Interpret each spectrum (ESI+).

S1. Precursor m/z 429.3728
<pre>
90.9773 12%
119.0823 2%
121.1033 2%
149.0961 3% (C10H13O+)
163.1128 5% (C11H15O+)
164.0833 4% (C10H12O2+•)
165.0920 31% (C10H13O2+)
166.0908 4%
177.0868 2%
186.1017 3%
190.9015 3%
191.1064 2% (C12H15O2+)
205.1187 4%
219.1373 4% (C14H19O2+)
247.1677 4%
275.2031 4%
289.2134 3%
303.2354 2%
331.2650 2%
345.2745 2%
427.3136 4%
429.3727 100% (C29H49O2+ (precursor))
</pre>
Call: Ion formula C29H49O2+; adduct and structure open. Observed at 805 s.

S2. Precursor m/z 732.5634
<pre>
262.2522 8%
280.2655 10%
298.2744 6% (C18H36NO2+)
534.4905 5%
552.4979 27% (C34H66NO4+ (loss of C6H12O6))
553.4984 8%
570.5099 100% (C34H68NO5+ (loss of C6H10O5))
571.5132 36%
572.5173 6%
732.5630 5% (C40H78NO10+ (precursor))
</pre>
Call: C40H78NO10+; most likely C40H77NO10 as [M+H]+. No structure assigned. Observed at 673 s.

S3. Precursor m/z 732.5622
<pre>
262.2535 9% (C18H32N+)
280.2644 12% (C18H34NO+)
298.2754 5% (C18H36NO2+)
534.4895 6% (C34H64NO3+ (loss of C6H14O7))
552.4980 26% (C34H66NO4+ (loss of C6H12O6))
553.5037 8%
570.5103 100% (C34H68NO5+ (loss of C6H10O5))
571.5130 35%
572.5156 6%
732.5624 6% (C40H78NO10+ (precursor))
</pre>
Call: C40H78NO10+; most likely C40H77NO10 as [M+H]+. No structure assigned. Observed at 678 s.

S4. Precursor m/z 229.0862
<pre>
119.9713 1%
131.0472 2%
147.0468 2%
153.0677 1%
158.0724 1%
159.0441 4% (C10H7O2+ (loss of C4H6O))
170.0733 1%
171.0464 1%
172.0484 1%
173.0582 1%
175.0391 12% (C10H7O3+ (loss of C4H6))
176.0449 2%
185.0978 1%
187.0399 5% (C11H7O3+ (loss of C3H6))
187.0711 1%
189.0544 1% (C11H9O3+ (loss of C3H4))
201.0510 3%
201.0912 1% (C13H13O2+ (loss of CO))
211.0758 2% (C14H11O2+ (loss of H2O))
213.0553 6% (C13H9O3+ (loss of CH4))
214.0610 2%
229.0858 100% (C14H13O3+ (precursor))
</pre>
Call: C14H13O3+; most likely C14H12O3 as [M+H]+. No structure assigned. Observed at 730 s.
Ranked candidates for C14H12O3 [M+H]+: Seselin, CC1(C)C=Cc2c(ccc3ccc(=O)oc23)O1 0.19; Xanthyletin, CC1(C)C=Cc2cc3ccc(=O)oc3cc2O1 0.11; none of these 0.70

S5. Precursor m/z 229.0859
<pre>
131.0495 1% (C9H7O+ (loss of C5H6O2))
145.0621 1%
147.0442 1% (C9H7O2+ (loss of C5H6O))
155.0868 1%
159.0451 2% (C10H7O2+ (loss of C4H6O))
169.0652 1% (C12H9O+ (loss of C2H4O2))
173.0591 1% (C11H9O2+ (loss of C3H4O))
175.0393 11% (C10H7O3+ (loss of C4H6))
176.0422 1%
185.0643 1%
186.0677 1%
187.0386 4% (C11H7O3+ (loss of C3H6))
187.0752 1% (C12H11O2+ (loss of C2H2O))
188.0450 1%
189.0548 2% (C11H9O3+ (loss of C3H4))
200.0450 1%
201.0558 2% (C12H9O3+ (loss of C2H4))
201.0918 1% (C13H13O2+ (loss of CO))
211.0741 1%
213.0553 4% (C13H9O3+ (loss of CH4))
214.0620 3% (C13H10O3+•)
229.0856 100% (C14H13O3+ (precursor))
</pre>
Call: C14H13O3+; most likely C14H12O3 as [M+H]+. No structure assigned. Class: Coumarins and derivatives. Observed at 699 s.
Ranked candidates for C14H12O3 [M+H]+: Seselin, CC1(C)C=Cc2c(ccc3ccc(=O)oc23)O1 0.19; Xanthyletin, CC1(C)C=Cc2cc3ccc(=O)oc3cc2O1 0.11; none of these 0.70

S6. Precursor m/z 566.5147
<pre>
247.2420 4% (C18H31+)
259.2416 5% (C19H31+)
264.2701 18%
272.2582 6% (C16H34NO2+)
276.2686 100% (C19H34N+)
277.2719 28%
294.2805 16% (C19H36NO+)
295.2813 7%
368.3136 8%
530.4952 14% (C35H64NO2+ (loss of 2 H2O))
531.4932 7%
548.5042 78% (C35H66NO3+ (loss of H2O))
549.5112 34%
550.5172 6%
</pre>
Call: C35H68NO4+; most likely C35H67NO4 as [M+H]+. No structure assigned. Observed at 780 s.

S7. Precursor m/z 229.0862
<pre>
114.9699 1%
128.9508 1%
131.0500 2% (C9H7O+ (loss of C5H6O2))
145.9303 1%
147.0442 1% (C9H7O2+ (loss of C5H6O))
155.0874 1%
159.0449 3% (C10H7O2+ (loss of C4H6O))
163.9392 5%
171.0442 2% (C11H7O2+ (loss of C3H6O))
175.0387 17% (C10H7O3+ (loss of C4H6))
176.0420 2%
181.9509 6%
185.0606 3% (C12H9O2+ (loss of C2H4O))
186.0660 1%
186.9564 8%
187.0401 7% (C11H7O3+ (loss of C3H6))
187.0753 2% (C12H11O2+ (loss of C2H2O))
201.0528 1%
204.9682 9%
213.0558 11% (C13H9O3+ (loss of CH4))
214.0609 4%
229.0860 100% (C14H13O3+ (precursor))
</pre>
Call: C14H13O3+; most likely C14H12O3 as [M+H]+. No structure assigned. Observed at 890 s.
Ranked candidates for C14H12O3 [M+H]+: Seselin, CC1(C)C=Cc2c(ccc3ccc(=O)oc23)O1 0.15; Xanthyletin, CC1(C)C=Cc2cc3ccc(=O)oc3cc2O1 0.10; none of these 0.75

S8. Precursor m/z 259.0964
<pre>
90.9762 5%
171.0795 2%
177.0573 3%
189.0564 4%
193.0492 2% (C10H9O4+ (loss of C5H6))
201.0556 4% (C12H9O3+ (loss of C3H6O))
202.0309 2%
203.0380 2%
205.0516 8%
213.0563 2%
215.0654 2%
216.0785 1% (C13H12O3+•)
217.0497 7% (C12H9O4+ (loss of C3H6))
218.0523 6%
219.0544 2%
227.0699 5% (C14H11O3+ (loss of CH4O))
228.0723 1%
229.0490 13% (C13H9O4+ (loss of C2H6))
231.0671 2%
243.0648 7% (C14H11O4+ (loss of CH4))
244.0739 2% (C14H12O4+•)
259.0967 100% (C15H15O4+ (precursor))
</pre>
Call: Ion formula C15H15O4+; adduct and structure open. Observed at 790 s.
Ranked candidates for C15H14O4 [M+H]+: Alloxanthoxyletin, COc1cc2oc(=O)ccc2c2c1C=CC(C)(C)O2 0.09; 5-Methoxyseselin, COc1cc2c(c3oc(=O)ccc13)C=CC(C)(C)O2 0.08; 4-methoxy-8,8-dimethylpyrano[2,3-f]chromen-2-one, COc1cc(=O)oc2c3c(ccc12)OC(C)(C)C=C3 0.03; none of these 0.80

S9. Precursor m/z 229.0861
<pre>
131.0484 2% (C9H7O+ (loss of C5H6O2))
147.0434 1% (C9H7O2+ (loss of C5H6O))
155.0821 1%
159.0449 2% (C10H7O2+ (loss of C4H6O))
173.0598 1% (C11H9O2+ (loss of C3H4O))
173.0997 1%
175.0385 11% (C10H7O3+ (loss of C4H6))
176.0411 1%
185.0604 1% (C12H9O2+ (loss of C2H4O))
187.0398 5% (C11H7O3+ (loss of C3H6))
187.0755 2% (C12H11O2+ (loss of C2H2O))
189.0533 1%
201.0520 1%
201.0909 2% (C13H13O2+ (loss of CO))
211.0746 1% (C14H11O2+ (loss of H2O))
213.0541 4% (C13H9O3+ (loss of CH4))
214.0633 3% (C13H10O3+•)
229.0855 100% (C14H13O3+ (precursor))
</pre>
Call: C14H13O3+; most likely C14H12O3 as [M+H]+. No structure assigned. Observed at 633 s.
Ranked candidates for C14H12O3 [M+H]+: Seselin, CC1(C)C=Cc2c(ccc3ccc(=O)oc23)O1 0.19; Xanthyletin, CC1(C)C=Cc2cc3ccc(=O)oc3cc2O1 0.11; none of these 0.70

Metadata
Sample origin: Citrus sinensis
Mass spectrometer: maXis 4G
Preparation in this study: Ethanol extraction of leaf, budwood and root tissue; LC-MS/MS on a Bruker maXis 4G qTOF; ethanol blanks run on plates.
Material: Roots
Genotype: rootstock Swingle
Strain: Valencia scion
Setting: orchard grove
Disease rating: 4
Extract: ethanol
Health: Sick
Data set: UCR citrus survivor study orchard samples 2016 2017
